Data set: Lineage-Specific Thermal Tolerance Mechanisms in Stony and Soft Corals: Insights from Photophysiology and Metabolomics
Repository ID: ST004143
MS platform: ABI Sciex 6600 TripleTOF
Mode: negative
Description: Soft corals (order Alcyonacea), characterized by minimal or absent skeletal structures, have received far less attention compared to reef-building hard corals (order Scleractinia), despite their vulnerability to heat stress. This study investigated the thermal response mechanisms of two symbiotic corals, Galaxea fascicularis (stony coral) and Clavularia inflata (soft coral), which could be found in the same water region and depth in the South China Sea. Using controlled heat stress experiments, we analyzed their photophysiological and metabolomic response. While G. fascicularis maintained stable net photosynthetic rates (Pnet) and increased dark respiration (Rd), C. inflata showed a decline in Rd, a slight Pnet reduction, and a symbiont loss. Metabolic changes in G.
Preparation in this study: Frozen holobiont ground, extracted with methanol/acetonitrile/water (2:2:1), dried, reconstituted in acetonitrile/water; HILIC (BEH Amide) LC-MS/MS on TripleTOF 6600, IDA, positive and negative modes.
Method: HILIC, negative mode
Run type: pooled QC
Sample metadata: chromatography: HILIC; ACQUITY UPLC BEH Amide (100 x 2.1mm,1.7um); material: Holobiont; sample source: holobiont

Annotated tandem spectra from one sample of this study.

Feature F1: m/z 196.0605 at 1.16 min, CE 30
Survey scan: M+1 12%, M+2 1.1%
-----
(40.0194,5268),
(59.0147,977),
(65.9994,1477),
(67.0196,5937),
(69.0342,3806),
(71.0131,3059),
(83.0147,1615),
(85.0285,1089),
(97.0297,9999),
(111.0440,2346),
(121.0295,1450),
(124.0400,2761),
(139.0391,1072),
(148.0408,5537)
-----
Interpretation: Ion formula C9H10NO4-; adduct and structure open.
Assigned peaks: 40.0194 C2H2N-; 59.0147 C2H3O2-; 65.9994 C3NO-; 67.0196 C4H3O-; 69.0342 C4H5O-; 71.0131 C3H3O2-; 83.0147 C4H3O2-; 85.0285 C4H5O2-; 97.0297 C5H5O2- (loss of C4H5NO2); 111.0440 C6H7O2- (loss of C3H3NO2); 121.0295 C7H5O2- (loss of C2H5NO2); 124.0400 C6H6NO2- (loss of C3H4O2); 139.0391 C7H7O3- (loss of C2H3NO); 148.0408 C8H6NO2- (loss of CH4O2)

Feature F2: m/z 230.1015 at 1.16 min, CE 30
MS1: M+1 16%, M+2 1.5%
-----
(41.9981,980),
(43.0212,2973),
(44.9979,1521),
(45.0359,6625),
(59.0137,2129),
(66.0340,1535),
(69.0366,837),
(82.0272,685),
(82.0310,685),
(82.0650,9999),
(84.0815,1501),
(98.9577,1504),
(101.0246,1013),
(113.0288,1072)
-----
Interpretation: Likely formula C10H17NO5 ([M-H]-, ion C10H16NO5-). Likely class: Carboxylic acids and derivatives.
Assigned peaks: 41.9981 CNO-; 44.9979 CHO2-; 45.0359 C2H5O-; 59.0137 C2H3O2-; 66.0340 C4H4N-; 82.0310 C4H4NO-; 82.0650 C5H8N-; 84.0815 C5H10N-; 101.0246 C4H5O3-
Chance of each structure for C10H17NO5 [M-H]-: CCOC(=O)C(=O)NC(CC(C)C)C(=O)O (in silico), p=0.19; none of these, p=0.81

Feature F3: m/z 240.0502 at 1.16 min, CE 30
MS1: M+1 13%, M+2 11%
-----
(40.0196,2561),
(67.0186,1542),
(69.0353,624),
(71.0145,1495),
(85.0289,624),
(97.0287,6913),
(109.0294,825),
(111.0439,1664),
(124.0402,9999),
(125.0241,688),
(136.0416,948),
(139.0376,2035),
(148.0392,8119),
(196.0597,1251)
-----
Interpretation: Ion formula C10H10NO6-; adduct and structure open.
Assigned peaks: 40.0196 C2H2N-; 67.0186 C4H3O-; 69.0353 C4H5O-; 71.0145 C3H3O2-; 85.0289 C4H5O2-; 97.0287 C5H5O2-; 109.0294 C6H5O2-; 111.0439 C6H7O2-; 124.0402 C6H6NO2-; 125.0241 C6H5O3-; 136.0416 C7H6NO2-; 148.0392 C8H6NO2- (loss of C2H4O4); 196.0597 C9H10NO4- (loss of CO2)

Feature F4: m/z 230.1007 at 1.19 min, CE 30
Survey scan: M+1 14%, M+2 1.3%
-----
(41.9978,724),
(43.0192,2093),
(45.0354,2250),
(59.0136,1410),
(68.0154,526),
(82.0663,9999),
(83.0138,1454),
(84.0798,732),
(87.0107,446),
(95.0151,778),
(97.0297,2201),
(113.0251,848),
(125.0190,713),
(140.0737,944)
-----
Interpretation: Likely formula C10H17NO5 ([M-H]-, ion C10H16NO5-). Likely class: Carboxylic acids and derivatives.
Assigned peaks: 41.9978 CNO-; 43.0192 C2H3O-; 45.0354 C2H5O-; 59.0136 C2H3O2-; 68.0154 C3H2NO-; 82.0663 C5H8N-; 83.0138 C4H3O2-; 95.0151 C5H3O2-; 97.0297 C5H5O2-; 113.0251 C5H5O3-
Chance of each structure for C10H17NO5 [M-H]-: CCOC(=O)C(=O)NC(CC(C)C)C(=O)O (in silico), p=0.19; none of these, p=0.81

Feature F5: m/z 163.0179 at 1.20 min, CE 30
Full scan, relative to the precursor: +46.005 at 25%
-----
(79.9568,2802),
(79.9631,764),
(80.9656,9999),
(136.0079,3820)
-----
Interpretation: Likely formula C4H8N2O3S ([M-H]-, ion C4H7N2O3S-).
Assigned peaks: 80.9656 HO3S- (loss of C4H6N2); 136.0079 C3H6NO3S- (loss of HCN)
Chance of each structure for C4H8N2O3S [M-H]-: 2-(cyanomethylamino)ethanesulfonic acid, N#CCNCCS(=O)(=O)O, p=0.24; N#CC(N)CCS(=O)(=O)O (in silico), p=0.04; none of these, p=0.72

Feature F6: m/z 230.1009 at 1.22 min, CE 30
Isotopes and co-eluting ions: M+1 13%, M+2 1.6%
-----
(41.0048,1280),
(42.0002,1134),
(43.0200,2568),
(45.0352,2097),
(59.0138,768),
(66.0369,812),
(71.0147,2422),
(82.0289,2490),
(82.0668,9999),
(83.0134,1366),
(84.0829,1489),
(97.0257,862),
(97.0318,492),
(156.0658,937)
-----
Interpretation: Likely formula C10H17NO5 ([M-H]-, ion C10H16NO5-). Likely class: Carboxylic acids and derivatives.
Assigned peaks: 41.0048 C2HO-; 42.0002 CNO-; 43.0200 C2H3O-; 45.0352 C2H5O-; 59.0138 C2H3O2-; 71.0147 C3H3O2-; 82.0289 C4H4NO-; 82.0668 C5H8N-; 83.0134 C4H3O2-; 84.0829 C5H10N-; 156.0658 C7H10NO3- (loss of C3H6O2)
Chance of each structure for C10H17NO5 [M-H]-: CCOC(=O)C(=O)NC(CC(C)C)C(=O)O (in silico), p=0.19; none of these, p=0.81

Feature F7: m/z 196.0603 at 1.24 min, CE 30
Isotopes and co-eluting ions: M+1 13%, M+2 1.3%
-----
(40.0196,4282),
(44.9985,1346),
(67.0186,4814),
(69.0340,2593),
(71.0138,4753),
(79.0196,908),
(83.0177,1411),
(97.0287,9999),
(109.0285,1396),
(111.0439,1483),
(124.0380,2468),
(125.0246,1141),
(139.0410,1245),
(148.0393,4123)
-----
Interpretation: Ion formula C9H10NO4-; adduct and structure open.
Assigned peaks: 40.0196 C2H2N-; 44.9985 CHO2-; 67.0186 C4H3O-; 69.0340 C4H5O-; 71.0138 C3H3O2-; 79.0196 C5H3O-; 97.0287 C5H5O2- (loss of C4H5NO2); 109.0285 C6H5O2- (loss of C3H5NO2); 111.0439 C6H7O2- (loss of C3H3NO2); 125.0246 C6H5O3- (loss of C3H5NO); 139.0410 C7H7O3- (loss of C2H3NO); 148.0393 C8H6NO2- (loss of CH4O2)

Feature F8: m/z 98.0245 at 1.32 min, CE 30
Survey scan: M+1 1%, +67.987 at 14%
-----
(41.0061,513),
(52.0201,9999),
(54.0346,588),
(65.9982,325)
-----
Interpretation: Ion formula C4H4NO2-; adduct and structure open.
Assigned peaks: 52.0201 C3H2N- (loss of CH2O2); 54.0346 C3H4N- (loss of CO2)

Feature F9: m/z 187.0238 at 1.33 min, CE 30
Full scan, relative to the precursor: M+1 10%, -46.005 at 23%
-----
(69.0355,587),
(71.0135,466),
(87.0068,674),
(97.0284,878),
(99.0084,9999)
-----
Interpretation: Ion formula C7H7O6-; adduct and structure open.
Assigned peaks: 69.0355 C4H5O-; 71.0135 C3H3O2-; 87.0068 C3H3O3-; 97.0284 C5H5O2- (loss of C2H2O4); 99.0084 C4H3O3- (loss of C3H4O3)

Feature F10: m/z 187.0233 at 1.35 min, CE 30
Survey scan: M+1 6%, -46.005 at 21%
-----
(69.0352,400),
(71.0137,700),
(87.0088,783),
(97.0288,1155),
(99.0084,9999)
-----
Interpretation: Ion formula C7H7O6-; adduct and structure open.
Assigned peaks: 69.0352 C4H5O-; 71.0137 C3H3O2-; 87.0088 C3H3O3-; 97.0288 C5H5O2- (loss of C2H2O4); 99.0084 C4H3O3- (loss of C3H4O3)

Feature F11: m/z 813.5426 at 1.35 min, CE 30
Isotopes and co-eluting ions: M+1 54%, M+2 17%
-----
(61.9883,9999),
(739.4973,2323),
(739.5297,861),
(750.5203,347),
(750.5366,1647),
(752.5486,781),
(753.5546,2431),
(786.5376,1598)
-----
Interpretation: Not annotated.

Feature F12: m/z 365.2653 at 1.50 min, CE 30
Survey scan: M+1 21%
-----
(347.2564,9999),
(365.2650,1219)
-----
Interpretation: Likely formula C22H38O4 ([M-H]-, ion C22H37O4-). Likely class: Fatty Acyls.
Assigned peaks: 347.2564 C22H35O3- (loss of H2O); 365.2650 C22H37O4- precursor

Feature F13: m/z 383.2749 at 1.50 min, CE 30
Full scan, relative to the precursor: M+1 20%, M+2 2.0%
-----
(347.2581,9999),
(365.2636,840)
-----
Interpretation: Likely formula C22H40O5 ([M-H]-, ion C22H39O5-). Likely class: Fatty Acyls.
Assigned peaks: 347.2581 C22H35O3- (loss of 2 H2O)
Chance of each structure for C22H40O5 [M-H]-: CCCCC(C)(O)CC=CC1C(O)CC(=O)C1CCCCCCC(O)CO, p=0.07; CCCCC(C)CC(O)CCC1C(O)CC(=O)C1CCCCCCC(=O)O (in silico), p=0.04; none of these, p=0.89

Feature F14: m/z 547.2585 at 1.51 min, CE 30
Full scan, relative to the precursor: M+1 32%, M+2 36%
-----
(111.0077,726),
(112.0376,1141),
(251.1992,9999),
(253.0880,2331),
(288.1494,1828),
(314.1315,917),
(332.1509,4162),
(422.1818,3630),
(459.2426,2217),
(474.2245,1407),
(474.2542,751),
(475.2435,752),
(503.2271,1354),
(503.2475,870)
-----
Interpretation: Level 4: C33H35F3N2O2 | [M-H]-.
Assigned peaks: 111.0077 C3H2F3O-; 112.0376 C3H5F3N-; 474.2245 C30H30F2NO2- (loss of C3H4FN); 475.2435 C31H33F2O2- (loss of C2HFN2); 503.2271 C31H30F3N2O- (loss of C2H4O); 503.2475 C31H33F2N2O2- (loss of C2HF)

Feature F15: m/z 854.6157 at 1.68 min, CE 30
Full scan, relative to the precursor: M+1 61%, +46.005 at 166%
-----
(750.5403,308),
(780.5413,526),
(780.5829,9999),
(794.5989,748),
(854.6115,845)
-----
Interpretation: Likely formula C46H86NO7P ([M+CH3COO]-, ion C48H89NO9P-). Likely class: Glycerophospholipids.
Assigned peaks: 780.5829 C45H83NO7P- (loss of C3H6O2); 794.5989 C46H85NO7P- (loss of C2H4O2)

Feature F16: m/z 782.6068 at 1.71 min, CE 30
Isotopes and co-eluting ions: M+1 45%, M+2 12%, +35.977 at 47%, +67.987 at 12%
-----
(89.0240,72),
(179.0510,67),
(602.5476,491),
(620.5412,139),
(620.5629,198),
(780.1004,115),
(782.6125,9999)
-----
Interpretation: Lipid HexCer 39:2;O3 (C45H85NO9, [M-H]-); chains and positions are not fixed.
Assigned peaks: 89.0240 C3H5O3-; 179.0510 C13H7O-; 602.5476 C39H72NO3-; 620.5629 C39H74NO4-; 782.6125 C45H84NO9- precursor

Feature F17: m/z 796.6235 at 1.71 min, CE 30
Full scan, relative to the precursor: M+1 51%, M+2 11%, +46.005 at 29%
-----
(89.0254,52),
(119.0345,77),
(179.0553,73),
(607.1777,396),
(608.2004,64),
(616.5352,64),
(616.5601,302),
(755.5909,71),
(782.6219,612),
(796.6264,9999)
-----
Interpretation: Likely formula C46H87NO9 ([M-H]-, ion C46H86NO9-). Likely class: Sphingolipids.
Assigned peaks: 89.0254 C3H5O3-; 119.0345 C4H7O4-; 179.0553 C6H11O6-; 616.5352 C39H70NO4-; 782.6219 C45H84NO9- (loss of CH2); 796.6264 C46H86NO9- precursor

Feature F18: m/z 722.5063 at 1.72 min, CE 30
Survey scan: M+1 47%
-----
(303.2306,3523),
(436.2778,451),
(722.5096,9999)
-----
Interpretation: Likely formula C41H74NO7P ([M-H]-, ion C41H73NO7P-).
Assigned peaks: 303.2306 C20H31O2-; 436.2778 C21H43NO6P-; 722.5096 C41H73NO7P- precursor

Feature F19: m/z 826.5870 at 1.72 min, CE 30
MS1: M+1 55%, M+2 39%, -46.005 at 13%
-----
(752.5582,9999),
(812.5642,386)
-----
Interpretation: Ion formula C46H85NO9P-; adduct and structure open. Likely class: Glycerophospholipids.

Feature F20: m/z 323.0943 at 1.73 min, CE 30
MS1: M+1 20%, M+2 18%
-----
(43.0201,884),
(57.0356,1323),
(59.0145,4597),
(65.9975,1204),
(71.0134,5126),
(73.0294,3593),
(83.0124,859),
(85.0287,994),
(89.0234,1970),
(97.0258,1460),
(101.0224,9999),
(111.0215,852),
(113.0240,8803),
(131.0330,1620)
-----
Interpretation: Ion formula C12H19O10-; adduct and structure open. Possibly formed in the source.
Assigned peaks: 43.0201 C2H3O-; 57.0356 C3H5O-; 59.0145 C2H3O2-; 71.0134 C3H3O2-; 73.0294 C3H5O2-; 83.0124 C4H3O2-; 85.0287 C4H5O2-; 89.0234 C3H5O3-; 101.0224 C4H5O3-; 113.0240 C5H5O3-; 131.0330 C5H7O4-

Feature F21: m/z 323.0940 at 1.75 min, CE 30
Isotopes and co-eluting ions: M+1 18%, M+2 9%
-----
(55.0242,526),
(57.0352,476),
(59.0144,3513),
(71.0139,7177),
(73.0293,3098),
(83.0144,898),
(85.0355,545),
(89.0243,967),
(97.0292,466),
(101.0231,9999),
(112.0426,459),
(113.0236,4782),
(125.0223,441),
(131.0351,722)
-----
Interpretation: Ion formula C12H19O10-; adduct and structure open. Possibly formed in the source.
Assigned peaks: 57.0352 C3H5O-; 59.0144 C2H3O2-; 71.0139 C3H3O2-; 73.0293 C3H5O2-; 83.0144 C4H3O2-; 89.0243 C3H5O3-; 97.0292 C5H5O2-; 101.0231 C4H5O3-; 113.0236 C5H5O3-; 131.0351 C5H7O4-

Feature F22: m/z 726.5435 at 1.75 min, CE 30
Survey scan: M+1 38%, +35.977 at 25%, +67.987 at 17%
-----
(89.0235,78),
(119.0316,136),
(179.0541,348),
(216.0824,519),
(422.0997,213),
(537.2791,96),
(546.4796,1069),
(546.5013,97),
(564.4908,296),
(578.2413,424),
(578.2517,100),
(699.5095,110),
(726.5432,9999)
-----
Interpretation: Likely formula C41H77NO9 ([M-H]-, ion C41H76NO9-). Likely class: Sphingolipids.
Assigned peaks: 89.0235 C3H5O3-; 179.0541 C6H11O6-; 216.0824 C16H10N-; 546.5013 C39H64N-; 726.5432 C41H76NO9- precursor

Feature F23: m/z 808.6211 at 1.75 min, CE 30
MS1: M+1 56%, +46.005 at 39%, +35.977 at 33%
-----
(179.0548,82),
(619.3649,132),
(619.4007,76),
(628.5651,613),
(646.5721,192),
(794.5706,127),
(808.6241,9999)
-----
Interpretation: Likely formula C47H87NO9 ([M-H]-, ion C47H86NO9-).
Assigned peaks: 179.0548 C6H11O6-; 628.5651 C41H74NO3-; 646.5721 C41H76NO4-; 808.6241 C47H86NO9- precursor

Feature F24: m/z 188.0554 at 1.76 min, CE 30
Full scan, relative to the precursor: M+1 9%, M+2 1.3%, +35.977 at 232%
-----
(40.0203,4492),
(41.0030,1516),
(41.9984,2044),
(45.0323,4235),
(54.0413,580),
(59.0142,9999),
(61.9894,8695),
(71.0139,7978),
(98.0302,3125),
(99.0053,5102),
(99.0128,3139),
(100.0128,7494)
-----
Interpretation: Ion formula C7H10NO5-; adduct and structure open.
Assigned peaks: 40.0203 C2H2N-; 41.0030 C2HO-; 41.9984 CNO-; 59.0142 C2H3O2-; 71.0139 C3H3O2-

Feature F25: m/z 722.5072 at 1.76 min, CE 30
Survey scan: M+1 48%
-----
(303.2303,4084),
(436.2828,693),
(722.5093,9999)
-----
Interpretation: Likely formula C41H74NO7P ([M-H]-, ion C41H73NO7P-).
Assigned peaks: 303.2303 C20H31O2-; 436.2828 C21H43NO6P-; 722.5093 C41H73NO7P- precursor

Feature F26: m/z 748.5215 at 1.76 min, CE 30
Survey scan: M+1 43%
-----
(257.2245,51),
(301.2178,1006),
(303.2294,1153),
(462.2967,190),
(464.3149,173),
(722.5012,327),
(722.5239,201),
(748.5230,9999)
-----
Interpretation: Likely formula C43H76NO7P ([M-H]-, ion C43H75NO7P-). Likely class: Glycerophospholipids.
Assigned peaks: 257.2245 C19H29-; 301.2178 C20H29O2-; 303.2294 C20H31O2-; 462.2967 C23H45NO6P-; 464.3149 C23H47NO6P-; 748.5230 C43H75NO7P- precursor

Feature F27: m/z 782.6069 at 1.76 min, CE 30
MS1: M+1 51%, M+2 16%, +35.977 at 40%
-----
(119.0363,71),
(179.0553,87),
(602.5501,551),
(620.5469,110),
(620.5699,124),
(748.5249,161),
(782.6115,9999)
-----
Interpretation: Lipid HexCer 39:2;O3 (C45H85NO9, [M-H]-); chains and positions are not fixed.
Assigned peaks: 119.0363 C4H7O4-; 179.0553 C6H11O6-; 602.5501 C39H72NO3-; 620.5699 C43H74NO-; 782.6115 C45H84NO9- precursor

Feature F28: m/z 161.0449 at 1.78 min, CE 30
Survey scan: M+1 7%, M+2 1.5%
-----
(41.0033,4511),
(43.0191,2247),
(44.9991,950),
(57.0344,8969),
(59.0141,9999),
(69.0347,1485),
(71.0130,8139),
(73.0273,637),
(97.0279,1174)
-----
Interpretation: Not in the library, but it fragments like 2,3,4,5-tetrahydroxy-6-oxohexanoic acid (O=CC(O)C(O)C(O)C(O)C(=O)O) offset by -31.9898 = -O2. So [M-H]- of C6H10O5. Likely change: two oxygens fewer. The scaffold is a hypothesis.
Assigned peaks: 41.0033 C2HO-; 43.0191 C2H3O-; 44.9991 CHO2-; 57.0344 C3H5O-; 59.0141 C2H3O2-; 69.0347 C4H5O- (loss of C2H4O4); 71.0130 C3H3O2- (loss of C3H6O3)

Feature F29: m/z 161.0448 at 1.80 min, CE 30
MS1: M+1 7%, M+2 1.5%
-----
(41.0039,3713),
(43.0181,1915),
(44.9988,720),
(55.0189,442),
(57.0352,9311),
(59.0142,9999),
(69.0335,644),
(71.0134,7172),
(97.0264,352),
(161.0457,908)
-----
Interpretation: Level 3: related to the [M-H]- ion of 2,3,4,5-tetrahydroxy-6-oxohexanoic acid, O=CC(O)C(O)C(O)C(O)C(=O)O, with -O2 (-31.9898 Da). Ion C6H9O5-, neutral C6H10O5. Most simply two oxygens fewer, position undetermined. The scaffold is a hypothesis.
Assigned peaks: 41.0039 C2HO-; 43.0181 C2H3O-; 44.9988 CHO2-; 55.0189 C3H3O-; 57.0352 C3H5O-; 59.0142 C2H3O2-; 69.0335 C4H5O- (loss of C2H4O4); 71.0134 C3H3O2- (loss of C3H6O3); 161.0457 C6H9O5- precursor

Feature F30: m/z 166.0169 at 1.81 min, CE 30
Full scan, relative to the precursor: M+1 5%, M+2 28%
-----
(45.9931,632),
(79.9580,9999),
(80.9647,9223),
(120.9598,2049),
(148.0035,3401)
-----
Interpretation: Likely formula C4H9NO4S ([M-H]-, ion C4H8NO4S-).
Assigned peaks: 80.9647 HO3S- (loss of C4H7NO); 120.9598 C2HO4S- (loss of C2H7N)
Chance of each structure for C4H9NO4S [M-H]-: N-Acetyltaurine, CC(=O)NCCS(=O)(=O)O, p=0.11; none of these, p=0.89
